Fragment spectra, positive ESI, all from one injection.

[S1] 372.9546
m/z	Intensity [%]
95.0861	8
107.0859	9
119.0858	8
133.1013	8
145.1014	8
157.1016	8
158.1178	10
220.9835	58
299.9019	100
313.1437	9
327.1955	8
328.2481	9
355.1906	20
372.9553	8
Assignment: Ion C13H15Br2N2O+, likely [M+H]+ of C13H14Br2N2O; structure open. Class: Indoles and derivatives. RT 9.0 min.

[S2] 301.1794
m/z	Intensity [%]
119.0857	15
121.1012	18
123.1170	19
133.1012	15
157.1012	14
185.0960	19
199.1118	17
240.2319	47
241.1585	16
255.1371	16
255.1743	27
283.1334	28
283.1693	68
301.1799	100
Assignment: Assigned ions: 283.1693 C19H23O2+, 255.1743 C18H23O+, 185.0960 C13H13O+, 123.1170 C9H15+. Ion formula C19H25O3+; adduct and structure open. RT 9.1 min.

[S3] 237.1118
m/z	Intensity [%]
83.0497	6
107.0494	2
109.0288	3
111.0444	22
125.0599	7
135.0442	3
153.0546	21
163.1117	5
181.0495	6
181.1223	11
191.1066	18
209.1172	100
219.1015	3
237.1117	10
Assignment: Main product ions: 209.1172 C12H17O3+, 111.0444 C6H7O2+. Ion formula C13H17O4+; adduct and structure open. RT 9.2 min.

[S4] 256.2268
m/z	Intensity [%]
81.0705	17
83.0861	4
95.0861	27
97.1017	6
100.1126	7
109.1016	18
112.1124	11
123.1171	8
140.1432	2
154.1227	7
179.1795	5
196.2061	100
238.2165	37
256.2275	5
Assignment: Fragment formulas: 238.2165 C15H28NO+, 196.2061 C13H26N+, 109.1016 C8H13+, 95.0861 C7H11+. Ion formula C15H30NO2+; adduct and structure open. RT 9.1 min.

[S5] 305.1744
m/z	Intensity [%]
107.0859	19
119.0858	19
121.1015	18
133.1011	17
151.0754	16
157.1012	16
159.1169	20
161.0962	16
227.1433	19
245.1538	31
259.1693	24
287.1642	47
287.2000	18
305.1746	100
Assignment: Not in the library, but it fragments like parthenolide (C=C1C(=O)OC2C1CCC(C)=CCCC1(C)OC21) offset by +56.0262 = +C3H4O. That gives C18H24O4 ([M+H]+). The scaffold is a hypothesis. RT 9.4 min.

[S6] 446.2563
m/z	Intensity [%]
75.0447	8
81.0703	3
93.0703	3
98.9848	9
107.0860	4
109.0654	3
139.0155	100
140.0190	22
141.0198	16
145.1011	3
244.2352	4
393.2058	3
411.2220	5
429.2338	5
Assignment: Unknown. RT 9.1 min.

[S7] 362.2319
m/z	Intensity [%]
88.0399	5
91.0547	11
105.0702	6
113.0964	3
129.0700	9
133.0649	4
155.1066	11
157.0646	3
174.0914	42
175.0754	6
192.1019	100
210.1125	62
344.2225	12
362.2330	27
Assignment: Peaks explained: 344.2225 C21H30NO3+, 210.1125 C11H16NO3+, 192.1019 C11H14NO2+, 174.0914 C11H12NO+. Ion formula C21H32NO4+; adduct and structure open. RT 9.2 min.

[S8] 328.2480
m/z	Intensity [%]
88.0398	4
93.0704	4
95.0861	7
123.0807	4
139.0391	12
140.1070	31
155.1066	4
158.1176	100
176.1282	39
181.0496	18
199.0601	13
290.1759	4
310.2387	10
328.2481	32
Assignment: Fragment formulas: 310.2387 C18H32NO3+, 176.1282 C8H18NO3+, 158.1176 C8H16NO2+, 140.1070 C8H14NO+. [M+H]+ of C18H33NO4; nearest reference CC(C)CC1NC(=O)CCCCCCCC(C)OC(=O)CC1O, or a close isomer. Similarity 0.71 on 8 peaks. RT 9.2 min.

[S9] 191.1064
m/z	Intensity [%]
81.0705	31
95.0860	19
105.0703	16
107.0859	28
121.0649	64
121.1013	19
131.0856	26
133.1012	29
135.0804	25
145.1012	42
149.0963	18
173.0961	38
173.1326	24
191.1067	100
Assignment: Fragment formulas: 173.0961 C12H13O+, 135.0804 C9H11O+, 131.0856 C10H11+, 121.0649 C8H9O+, 107.0859 C8H11+, 81.0705 C6H9+. Ion formula C12H15O2+; adduct and structure open. RT 9.2 min.

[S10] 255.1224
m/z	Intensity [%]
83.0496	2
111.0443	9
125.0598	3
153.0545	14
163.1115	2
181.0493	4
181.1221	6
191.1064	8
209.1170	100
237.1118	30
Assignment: Main product ions: 237.1118 C13H17O4+, 209.1170 C12H17O3+. Ion C13H19O5+, likely [M+H]+ of C13H18O5; structure open. RT 9.2 min.
Possible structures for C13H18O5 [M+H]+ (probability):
  CC(=O)C(CC(=O)O)C1=C(O)CC(C)(C)CC1=O: 0.26
  CC1(C)CC(=O)C(=C(O)CCCC(=O)O)C(=O)C1: 0.22
  CC1(C)CC2(C)CC(=O)C1C(C(=O)O)C2C(=O)O: 0.09
  none of these: 0.43

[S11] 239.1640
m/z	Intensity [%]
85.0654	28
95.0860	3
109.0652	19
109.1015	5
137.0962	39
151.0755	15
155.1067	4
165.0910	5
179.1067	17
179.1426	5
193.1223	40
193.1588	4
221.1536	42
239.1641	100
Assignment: Main product ions: 221.1536 C14H21O2+, 193.1223 C12H17O2+. Ion C14H23O3+, likely [M+H]+ of C14H22O3; structure open. RT 9.0 min.

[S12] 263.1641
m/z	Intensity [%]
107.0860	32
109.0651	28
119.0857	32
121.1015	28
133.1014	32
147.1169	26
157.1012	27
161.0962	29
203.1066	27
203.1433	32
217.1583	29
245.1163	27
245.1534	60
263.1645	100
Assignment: Fragment formulas: 245.1534 C16H21O2+, 203.1433 C14H19O+, 107.0860 C8H11+. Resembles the [M+H]+ spectrum of parthenolide (C=C1C(=O)OC2C1CCC(C)=CCCC1(C)OC21, m/z 249.1485); the precursor differs by +CH2. So [M+H]+ of C16H22O3. The scaffold is a hypothesis. RT 9.3 min.

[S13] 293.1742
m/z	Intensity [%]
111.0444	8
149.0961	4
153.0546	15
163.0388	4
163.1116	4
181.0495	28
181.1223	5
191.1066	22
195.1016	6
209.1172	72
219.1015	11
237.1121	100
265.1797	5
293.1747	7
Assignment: Peaks explained: 237.1121 C13H17O4+, 219.1015 C13H15O3+, 209.1172 C12H17O3+, 191.1066 C12H15O2+, 181.0495 C9H9O4+, 153.0546 C8H9O3+. Ion formula C17H25O4+; adduct and structure open. RT 9.2 min.

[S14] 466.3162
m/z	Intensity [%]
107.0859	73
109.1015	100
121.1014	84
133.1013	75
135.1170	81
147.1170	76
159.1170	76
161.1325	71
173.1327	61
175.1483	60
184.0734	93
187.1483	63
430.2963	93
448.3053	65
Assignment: Unknown. RT 9.1 min.

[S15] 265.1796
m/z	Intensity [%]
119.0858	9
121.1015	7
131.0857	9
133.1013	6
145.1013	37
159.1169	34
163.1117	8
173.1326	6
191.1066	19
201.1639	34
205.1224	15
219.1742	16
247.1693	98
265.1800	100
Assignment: Fragments: 247.1693 C16H23O2+, 219.1742 C15H23O+, 201.1639 C15H21+, 191.1066 C12H15O2+. Ion C16H25O3+, likely [M+H]+ of C16H24O3; structure open. RT 9.5 min.

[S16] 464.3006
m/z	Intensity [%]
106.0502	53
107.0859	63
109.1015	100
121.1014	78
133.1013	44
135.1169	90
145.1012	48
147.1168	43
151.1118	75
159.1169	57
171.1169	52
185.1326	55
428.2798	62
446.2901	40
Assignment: Fragments: 428.2798 C26H38NO4+, 185.1326 C14H17+, 151.1118 C10H15O+, 135.1169 C10H15+, 109.1015 C8H13+, 107.0859 C8H11+. Ion formula C26H42NO6+; adduct and structure open. RT 9.4 min.

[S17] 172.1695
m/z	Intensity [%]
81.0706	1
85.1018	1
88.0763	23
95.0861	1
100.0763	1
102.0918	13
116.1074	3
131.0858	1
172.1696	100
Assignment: Peaks explained: 116.1074 C6H14NO+, 102.0918 C5H12NO+, 88.0763 C4H10NO+. Ion C10H22NO+, likely [M+H]+ of C10H21NO; structure open. RT 9.1 min.
Possible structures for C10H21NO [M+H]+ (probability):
  Decanamide, CCCCCCCCCC(N)=O: 0.20
  none of these: 0.80

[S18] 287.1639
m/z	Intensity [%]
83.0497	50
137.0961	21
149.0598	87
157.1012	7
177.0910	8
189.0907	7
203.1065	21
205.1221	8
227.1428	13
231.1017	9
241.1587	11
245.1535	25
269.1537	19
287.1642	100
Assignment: Assigned ions: 269.1537 C18H21O2+, 245.1535 C16H21O2+, 203.1065 C13H15O2+, 149.0598 C9H9O2+, 137.0961 C9H13O+, 83.0497 C5H7O+. Ion formula C18H23O3+; adduct and structure open. RT 9.2 min.

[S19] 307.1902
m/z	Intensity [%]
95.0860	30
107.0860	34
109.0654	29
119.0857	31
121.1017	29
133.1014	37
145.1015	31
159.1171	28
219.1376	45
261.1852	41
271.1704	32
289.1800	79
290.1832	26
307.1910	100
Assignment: Peaks explained: 289.1800 C18H25O3+, 261.1852 C17H25O2+, 219.1376 C14H19O2+, 107.0860 C8H11+. Ion formula C18H27O4+; adduct and structure open. RT 9.4 min.

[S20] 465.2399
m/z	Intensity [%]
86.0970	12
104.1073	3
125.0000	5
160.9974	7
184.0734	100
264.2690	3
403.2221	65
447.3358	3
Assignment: Not annotated. RT 9.1 min.

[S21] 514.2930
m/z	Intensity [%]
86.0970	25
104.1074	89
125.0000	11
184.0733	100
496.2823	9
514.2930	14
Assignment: Fragment formulas: 184.0733 C5H15NO4P+, 104.1074 C5H14NO+, 86.0970 C5H12N+. Level 3: LPC 18:5 | C26H44NO7P | [M+H]+. RT 9.4 min.

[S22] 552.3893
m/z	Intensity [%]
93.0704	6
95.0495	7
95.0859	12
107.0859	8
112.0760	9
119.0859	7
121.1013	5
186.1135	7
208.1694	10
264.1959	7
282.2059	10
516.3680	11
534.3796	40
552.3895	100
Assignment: Assigned ions: 534.3796 C31H52NO6+, 516.3680 C31H50NO5+, 95.0859 C7H11+. Ion formula C31H54NO7+; adduct and structure open. RT 9.0 min.

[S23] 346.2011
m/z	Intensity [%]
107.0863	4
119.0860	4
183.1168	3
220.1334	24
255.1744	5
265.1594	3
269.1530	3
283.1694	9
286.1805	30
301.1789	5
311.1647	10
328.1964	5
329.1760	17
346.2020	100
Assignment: Assigned ions: 329.1760 C20H25O4+, 286.1805 C18H24NO2+, 220.1334 C13H18NO2+. Ion formula C20H28NO4+; adduct and structure open. RT 9.0 min.

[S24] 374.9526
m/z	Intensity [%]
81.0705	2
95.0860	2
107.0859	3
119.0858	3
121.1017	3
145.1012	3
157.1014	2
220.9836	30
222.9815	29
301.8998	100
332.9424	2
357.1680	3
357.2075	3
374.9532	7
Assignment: No confident match or formula. RT 9.0 min.

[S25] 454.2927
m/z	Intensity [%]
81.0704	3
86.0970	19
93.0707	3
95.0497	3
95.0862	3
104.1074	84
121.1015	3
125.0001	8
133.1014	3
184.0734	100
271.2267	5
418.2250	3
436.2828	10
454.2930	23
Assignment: lysophosphatidylcholine; LPC 13:0; C21H44NO7P; [M+H]+. RT 9.3 min.

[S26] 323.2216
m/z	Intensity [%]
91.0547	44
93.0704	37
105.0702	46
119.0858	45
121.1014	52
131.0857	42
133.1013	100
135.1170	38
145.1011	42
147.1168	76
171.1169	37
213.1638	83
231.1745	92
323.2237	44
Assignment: Main product ions: 231.1745 C16H23O+, 213.1638 C16H21+. Ion formula C19H31O4+; adduct and structure open. RT 9.3 min.

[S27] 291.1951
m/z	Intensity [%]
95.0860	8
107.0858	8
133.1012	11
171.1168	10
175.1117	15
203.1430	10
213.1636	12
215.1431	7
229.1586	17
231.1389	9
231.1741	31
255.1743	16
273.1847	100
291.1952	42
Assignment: Fragments: 273.1847 C18H25O2+, 255.1743 C18H23O+, 231.1741 C16H23O+, 229.1586 C16H21O+, 213.1636 C16H21+, 175.1117 C12H15O+. Ion C18H27O3+, likely [M+H]+ of C18H26O3; structure open. RT 9.1 min.

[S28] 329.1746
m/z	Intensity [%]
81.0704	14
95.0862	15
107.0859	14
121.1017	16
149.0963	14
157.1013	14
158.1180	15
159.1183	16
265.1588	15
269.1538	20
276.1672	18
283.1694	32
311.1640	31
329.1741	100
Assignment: Main product ions: 311.1640 C20H23O3+, 283.1694 C19H23O2+, 269.1538 C18H21O2+, 265.1588 C19H21O+, 107.0859 C8H11+, 95.0862 C7H11+. Ion formula C20H25O4+; adduct and structure open. RT 9.0 min.

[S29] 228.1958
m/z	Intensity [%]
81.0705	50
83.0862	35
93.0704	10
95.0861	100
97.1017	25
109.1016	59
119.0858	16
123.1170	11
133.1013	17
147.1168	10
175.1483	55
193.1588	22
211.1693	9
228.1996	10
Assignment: Ion formula C13H26NO2+; adduct and structure open. Class: Fatty Acyls. RT 9.4 min.

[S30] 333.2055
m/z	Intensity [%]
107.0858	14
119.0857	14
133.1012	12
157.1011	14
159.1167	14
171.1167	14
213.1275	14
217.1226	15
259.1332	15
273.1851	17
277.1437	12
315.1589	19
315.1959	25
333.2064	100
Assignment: Main product ions: 315.1959 C20H27O3+, 273.1851 C18H25O2+, 259.1332 C16H19O3+, 217.1226 C14H17O2+. Ion formula C20H29O4+; adduct and structure open. RT 9.3 min.

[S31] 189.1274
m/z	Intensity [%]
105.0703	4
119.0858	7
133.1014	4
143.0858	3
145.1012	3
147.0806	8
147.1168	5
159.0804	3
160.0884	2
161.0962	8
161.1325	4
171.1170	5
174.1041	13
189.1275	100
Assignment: Assigned ions: 171.1170 C13H15+, 147.1168 C11H15+, 147.0806 C10H11O+, 119.0858 C9H11+. Ion formula C13H17O+; adduct and structure open. RT 9.0 min.

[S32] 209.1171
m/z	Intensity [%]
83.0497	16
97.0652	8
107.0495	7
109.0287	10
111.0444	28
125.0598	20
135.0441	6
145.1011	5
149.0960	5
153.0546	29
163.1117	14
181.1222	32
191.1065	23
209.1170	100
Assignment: Main product ions: 181.1222 C11H17O2+, 153.0546 C8H9O3+. Ion formula C12H17O3+; adduct and structure open. RT 9.2 min.

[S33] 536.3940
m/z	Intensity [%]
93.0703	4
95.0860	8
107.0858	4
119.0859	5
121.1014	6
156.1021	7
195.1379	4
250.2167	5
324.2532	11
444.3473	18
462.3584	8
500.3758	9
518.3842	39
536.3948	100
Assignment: Peaks explained: 518.3842 C31H52NO5+, 500.3758 C31H50NO4+, 462.3584 C28H48NO4+, 444.3473 C28H46NO3+, 324.2532 C19H34NO3+, 95.0860 C7H11+. Ion formula C31H54NO6+; adduct and structure open. RT 9.1 min.

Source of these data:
Source given for the study: environmental samples
Acquired on: Q Exactive
Preparation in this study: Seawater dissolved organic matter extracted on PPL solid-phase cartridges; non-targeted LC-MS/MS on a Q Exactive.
Extract: PPL solid-phase extraction
Material: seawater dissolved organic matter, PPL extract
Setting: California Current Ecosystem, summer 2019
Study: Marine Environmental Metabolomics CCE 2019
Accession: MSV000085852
